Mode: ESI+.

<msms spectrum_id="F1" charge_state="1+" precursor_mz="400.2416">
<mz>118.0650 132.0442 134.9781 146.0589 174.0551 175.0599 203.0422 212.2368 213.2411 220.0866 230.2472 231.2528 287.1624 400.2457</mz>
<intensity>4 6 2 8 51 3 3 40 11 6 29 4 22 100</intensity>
<annotation>"C8H8N+" "C8H6NO+" "" "C9H8NO+" "C10H8NO2+" "" "" "C14H30N+" "" "" "C14H32NO+" "" "" "precursor"</annotation>
</msms>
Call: Ion C22H35NNaO4+, likely [M+Na]+ of C22H35NO4; structure open. Class: Carboxylic acids and derivatives. This ion alone may not settle the call. Confidence 0.93. RT 9.7 min.

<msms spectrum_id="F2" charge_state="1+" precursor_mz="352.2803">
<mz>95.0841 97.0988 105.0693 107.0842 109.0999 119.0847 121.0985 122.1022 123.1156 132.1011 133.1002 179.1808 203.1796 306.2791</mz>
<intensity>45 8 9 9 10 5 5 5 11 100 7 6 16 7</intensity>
<annotation>"C7H11+" "C7H13+" "C8H9+" "C8H11+" "C8H13+" "C9H11+" "" "" "C9H15+" "C6H14NO2+" "C10H13+" "" "C15H23+" "C20H36NO+"</annotation>
</msms>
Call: The ion is C21H38NO3+. Confidence 0.94. RT 10.7 min.

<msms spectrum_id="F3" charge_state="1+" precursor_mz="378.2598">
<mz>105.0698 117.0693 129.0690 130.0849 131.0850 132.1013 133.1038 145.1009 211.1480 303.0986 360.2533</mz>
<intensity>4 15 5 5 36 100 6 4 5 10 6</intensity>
<annotation>"C8H9+" "C9H9+" "C10H9+" "C6H12NO2+" "C10H11+" "C6H14NO2+" "" "C11H13+" "" "" "C22H34NO3+"</annotation>
</msms>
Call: Ion C22H36NO4+, likely [M+H]+ of C22H35NO4; structure open. Confidence 0.99. RT 9.7 min.

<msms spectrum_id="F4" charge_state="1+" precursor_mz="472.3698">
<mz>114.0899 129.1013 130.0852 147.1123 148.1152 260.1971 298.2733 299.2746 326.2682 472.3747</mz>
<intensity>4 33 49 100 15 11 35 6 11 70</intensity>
<annotation>"C6H12NO+" "" "C6H12NO2+" "C6H15N2O2+" "" "C12H26N3O3+" "C18H36NO2+" "" "C19H36NO3+" "precursor"</annotation>
</msms>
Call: Ion C25H50N3O5+, likely [M+H]+ of C25H49N3O5; structure open. Confidence 0.98. RT 8.3 min.

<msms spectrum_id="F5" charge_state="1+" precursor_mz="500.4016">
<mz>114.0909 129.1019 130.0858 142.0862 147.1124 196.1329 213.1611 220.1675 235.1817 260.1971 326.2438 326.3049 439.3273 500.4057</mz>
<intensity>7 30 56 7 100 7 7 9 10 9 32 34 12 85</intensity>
<annotation>"C6H12NO+" "" "C6H12NO2+" "C7H12NO2+" "C6H15N2O2+" "C11H18NO2+" "C16H21+" "C14H22NO+" "C14H23N2O+" "" "C17H32N3O3+" "C20H40NO2+" "" "precursor"</annotation>
</msms>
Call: Ion C27H54N3O5+, likely [M+H]+ of C27H53N3O5; structure open. Confidence 0.97. RT 9.2 min.

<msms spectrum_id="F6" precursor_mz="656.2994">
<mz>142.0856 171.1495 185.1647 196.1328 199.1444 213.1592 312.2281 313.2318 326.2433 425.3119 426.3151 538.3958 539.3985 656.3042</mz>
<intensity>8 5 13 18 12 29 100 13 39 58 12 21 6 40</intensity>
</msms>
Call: Not annotated. RT 7.7 min.

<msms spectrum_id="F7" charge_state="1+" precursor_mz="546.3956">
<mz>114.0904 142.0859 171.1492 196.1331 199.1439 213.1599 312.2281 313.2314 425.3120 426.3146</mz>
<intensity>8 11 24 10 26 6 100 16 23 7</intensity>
<annotation>"C6H12NO+" "C7H12NO2+" "C9H19N2O+" "C11H18NO2+" "C10H19N2O2+" "C11H21N2O2+" "" "" "" ""</annotation>
</msms>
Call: Ion C30H52N5O4+, likely [M+H]+ of C30H51N5O4; structure open. Confidence 0.97. RT 7.1 min.
Chance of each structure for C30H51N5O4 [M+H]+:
0.24 Rhabdopeptide K, CNC(C(=O)NC(C(=O)NC(C(=O)N(C)C(C(=O)NCCc1ccccc1)C(C)C)C(C)C)C(C)C)C(C)C
0.09 CC(C)C(N)C(=O)NC(C(=O)N(C)C(C(=O)N(C)C(C(=O)NCCc1ccccc1)C(C)C)C(C)C)C(C)C (in silico)
0.67 something else

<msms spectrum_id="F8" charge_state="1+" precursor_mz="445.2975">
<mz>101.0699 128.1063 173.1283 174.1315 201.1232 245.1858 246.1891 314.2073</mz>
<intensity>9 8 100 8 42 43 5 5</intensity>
<annotation>"C4H9N2O+" "C7H14NO+" "C8H17N2O2+" "" "C9H17N2O3+" "C12H25N2O3+" "" ""</annotation>
</msms>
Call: Ion C21H41N4O6+, likely [M+H]+ of C21H40N4O6; structure open. Confidence 0.99. RT 5.8 min.

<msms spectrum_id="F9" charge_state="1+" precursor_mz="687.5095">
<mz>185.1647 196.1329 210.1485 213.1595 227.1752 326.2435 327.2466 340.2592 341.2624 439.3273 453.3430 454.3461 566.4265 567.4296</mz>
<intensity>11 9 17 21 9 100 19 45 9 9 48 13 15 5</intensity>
<annotation>"C10H21N2O+" "C11H18NO2+" "C12H20NO2+" "C11H21N2O2+" "C12H23N2O2+" "" "" "" "" "" "" "" "" ""</annotation>
</msms>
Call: Ion C38H67N6O5+, likely [M+H]+ of C38H66N6O5; structure open. Class: Carboxylic acids and derivatives. Confidence 0.96. RT 8.2 min.
Chance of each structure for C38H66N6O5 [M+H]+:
0.08 CNC(C(=O)NC(C(=O)N(C)C(C(=O)N(C)C(C(=O)N(C)C(CC(C)C)C(=O)NCCc1ccccc1)C(C)C)C(C)C)C(C)C)C(C)C (in silico)
0.05 CNC(CC(C)C)C(=O)N(C)C(C(=O)NC(C(=O)N(C)C(C(=O)N(C)C(C(=O)NCCc1ccccc1)C(C)C)C(C)C)C(C)C)C(C)C
0.05 CNC(CC(C)C)C(=O)NC(C(=O)N(C)C(C(=O)N(C)C(C(=O)N(C)C(C(=O)NCCc1ccccc1)C(C)C)C(C)C)C(C)C)C(C)C
0.82 something else

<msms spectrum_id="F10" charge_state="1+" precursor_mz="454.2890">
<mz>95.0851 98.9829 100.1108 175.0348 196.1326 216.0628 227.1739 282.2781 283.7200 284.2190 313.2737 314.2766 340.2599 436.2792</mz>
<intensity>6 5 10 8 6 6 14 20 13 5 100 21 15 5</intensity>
<annotation>"C7H11+" "H4O4P+" "C6H14N+" "C3H12O6P+" "C11H18NO2+" "" "" "C18H36NO+" "" "C16H30NO3+" "C19H37O3+" "" "C16H39NO4P+" "C21H43NO6P+"</annotation>
</msms>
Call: lysophosphatidylethanolamine; LPE 16:0; C21H44NO7P; [M+H]+. RT 10.6 min.

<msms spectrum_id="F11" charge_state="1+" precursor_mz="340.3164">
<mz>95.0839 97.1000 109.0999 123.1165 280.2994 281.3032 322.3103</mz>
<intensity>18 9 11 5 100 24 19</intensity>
<annotation>"C7H11+" "C7H13+" "C8H13+" "C9H15+" "C19H38N+" "" "C21H40NO+"</annotation>
</msms>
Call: Ion C21H42NO2+, likely [M+H]+ of C21H41NO2; structure open. Confidence 0.96. RT 12.6 min.

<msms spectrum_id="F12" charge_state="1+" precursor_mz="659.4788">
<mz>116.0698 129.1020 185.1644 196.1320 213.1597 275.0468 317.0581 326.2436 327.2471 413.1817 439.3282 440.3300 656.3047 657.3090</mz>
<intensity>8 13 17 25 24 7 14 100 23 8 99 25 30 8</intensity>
<annotation>"C5H10NO2+" "" "C10H21N2O+" "C11H18NO2+" "C11H21N2O2+" "" "" "" "" "" "" "" "" ""</annotation>
</msms>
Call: Ion C36H63N6O5+, likely [M+H]+ of C36H62N6O5; structure open. Class: Carboxylic acids and derivatives. Confidence 0.92. RT 7.5 min.
Chance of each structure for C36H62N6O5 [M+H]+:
0.23 Rhabdopeptide M, CNC(C(=O)NC(C(=O)N(C)C(C(=O)N(C)C(C(=O)NC(C(=O)NCCc1ccccc1)C(C)C)C(C)C)C(C)C)C(C)C)C(C)C
0.04 Rhabdopeptide N, CNC(C(=O)NC(C(=O)N(C)C(C(=O)NC(C(=O)N(C)C(C(=O)NCCc1ccccc1)C(C)C)C(C)C)C(C)C)C(C)C)C(C)C
0.03 CC(C)C(N)C(=O)N(C)C(C(=O)N(C)C(C(=O)N(C)C(C(=O)NC(C(=O)NCCc1ccccc1)C(C)C)C(C)C)C(C)C)C(C)C (in silico)
0.70 something else

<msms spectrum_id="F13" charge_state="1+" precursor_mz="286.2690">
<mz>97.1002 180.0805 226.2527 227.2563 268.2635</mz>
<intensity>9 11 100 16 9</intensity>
<annotation>"C7H13+" "" "C15H32N+" "" "C17H34NO+"</annotation>
</msms>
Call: Ion C17H36NO2+, likely [M+H]+ of C17H35NO2; structure open. Confidence 0.99. RT 11.2 min.

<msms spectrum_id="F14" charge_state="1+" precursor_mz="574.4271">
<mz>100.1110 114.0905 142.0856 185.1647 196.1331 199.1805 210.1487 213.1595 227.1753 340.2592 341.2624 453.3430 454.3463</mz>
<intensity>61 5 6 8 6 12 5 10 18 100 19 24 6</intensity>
<annotation>"C6H14N+" "C6H12NO+" "C7H12NO2+" "C10H21N2O+" "C11H18NO2+" "C11H23N2O+" "C12H20NO2+" "C11H21N2O2+" "C12H23N2O2+" "" "" "" ""</annotation>
</msms>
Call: Ion C32H56N5O4+, likely [M+H]+ of C32H55N5O4; structure open. Class: Carboxylic acids and derivatives. Confidence 0.98. RT 7.6 min.
Chance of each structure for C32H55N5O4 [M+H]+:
0.13 CC(C)C(NC(=O)C(C(C)C)N(C)C)C(=O)N(C)C(C(=O)N(C)C(C(=O)NCCc1ccccc1)C(C)C)C(C)C (in silico)
0.12 Rhabdopeptide 2, CNC(C(=O)N(C)C(CC(C)C)C(=O)NC(C(=O)N(C)C(C(=O)NCCc1ccccc1)C(C)C)C(C)C)C(C)C
0.10 Rhabdopeptide 1, CNC(CC(C)C)C(=O)N(C)C(C(=O)NC(C(=O)N(C)C(C(=O)NCCc1ccccc1)C(C)C)C(C)C)C(C)C
0.08 CNC(CC(C)C)C(=O)NC(C(=O)N(C)C(C(=O)N(C)C(C(=O)NCCc1ccccc1)C(C)C)C(C)C)C(C)C
0.57 something else

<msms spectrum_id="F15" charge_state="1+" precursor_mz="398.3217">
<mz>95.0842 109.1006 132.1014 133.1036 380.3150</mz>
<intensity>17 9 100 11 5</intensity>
<annotation>"C7H11+" "C8H13+" "C6H14NO2+" "" "C23H42NO3+"</annotation>
</msms>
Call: The ion is C23H44NO4+. Class: Carboxylic acids and derivatives. Confidence 0.94. RT 11.8 min.

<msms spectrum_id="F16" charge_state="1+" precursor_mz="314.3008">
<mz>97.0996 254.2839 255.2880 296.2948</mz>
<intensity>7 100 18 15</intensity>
<annotation>"C7H13+" "C17H36N+" "" "C19H38NO+"</annotation>
</msms>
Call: Ion C19H40NO2+, likely [M+H]+ of C19H39NO2; structure open. Class: Carboxylic acids and derivatives. Confidence 0.99. RT 12.4 min.
Chance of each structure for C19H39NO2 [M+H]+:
0.10 CCCCCCCCCCCCCCC(O)C(C)NC(C)=O (in silico)
0.90 something else

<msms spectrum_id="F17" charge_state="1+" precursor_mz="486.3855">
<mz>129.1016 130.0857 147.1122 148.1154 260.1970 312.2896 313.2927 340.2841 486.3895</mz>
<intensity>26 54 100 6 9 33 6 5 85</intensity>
<annotation>"" "C6H12NO2+" "C6H15N2O2+" "" "" "C19H38NO2+" "" "C20H38NO3+" "precursor"</annotation>
</msms>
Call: Ion C26H52N3O5+, likely [M+H]+ of C26H51N3O5; structure open. Class: Polypeptides. Confidence 1.00. RT 8.8 min.
Chance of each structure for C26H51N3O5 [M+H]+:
0.09 CCCCCCCCCCCC(O)CC(=O)NC(C(=O)NC(CCCCN)C(=O)O)C(C)CC (in silico)
0.04 CCCCCCCCCCCC(O)CC(=O)NC(CC(C)C)C(=O)NC(CCCCN)C(=O)O (in silico)
0.87 something else

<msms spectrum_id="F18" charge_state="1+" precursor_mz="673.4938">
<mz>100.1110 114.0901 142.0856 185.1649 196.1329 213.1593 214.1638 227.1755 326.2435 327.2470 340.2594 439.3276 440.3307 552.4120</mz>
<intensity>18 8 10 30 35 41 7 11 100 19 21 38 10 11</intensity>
<annotation>"C6H14N+" "C6H12NO+" "C7H12NO2+" "C10H21N2O+" "C11H18NO2+" "C11H21N2O2+" "" "" "" "" "" "" "" ""</annotation>
</msms>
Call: Ion C37H65N6O5+, likely [M+H]+ of C37H64N6O5; structure open. Class: Carboxylic acids and derivatives. Confidence 0.97. RT 7.8 min.
Chance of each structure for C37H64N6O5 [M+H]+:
0.50 CNC(C(=O)NC(C(=O)N(C)C(C(=O)N(C)C(C(=O)N(C)C(C(=O)NCCc1ccccc1)C(C)C)C(C)C)C(C)C)C(C)C)C(C)C
0.50 something else

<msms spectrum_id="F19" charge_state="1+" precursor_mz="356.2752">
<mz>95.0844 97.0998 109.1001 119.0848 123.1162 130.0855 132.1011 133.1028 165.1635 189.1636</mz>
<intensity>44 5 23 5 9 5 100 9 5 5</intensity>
<annotation>"C7H11+" "C7H13+" "C8H13+" "C9H11+" "C9H15+" "C6H12NO2+" "C6H14NO2+" "" "C12H21+" "C14H21+"</annotation>
</msms>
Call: Ion C20H38NO4+, likely [M+H]+ of C20H37NO4; structure open. Confidence 0.96. RT 10.3 min.

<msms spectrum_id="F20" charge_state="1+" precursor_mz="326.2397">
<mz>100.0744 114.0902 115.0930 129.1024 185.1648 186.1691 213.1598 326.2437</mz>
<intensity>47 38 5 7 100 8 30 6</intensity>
<annotation>"C5H10NO+" "C6H12NO+" "" "" "C10H21N2O+" "" "C11H21N2O2+" "precursor"</annotation>
</msms>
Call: The ion is C17H32N3O3+. May be an in-source fragment. Confidence 0.92. RT 7.2 min.

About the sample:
Organism or sample type: Photorhabdus or Xenorhabdus
Instrument: impact
Preparation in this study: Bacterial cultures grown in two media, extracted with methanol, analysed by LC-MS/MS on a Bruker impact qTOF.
Extract: methanol
Material: bacterial culture extract
Method: Bruker impact qTOF LC-MS/MS
Project: PhotoXeno Thai screen
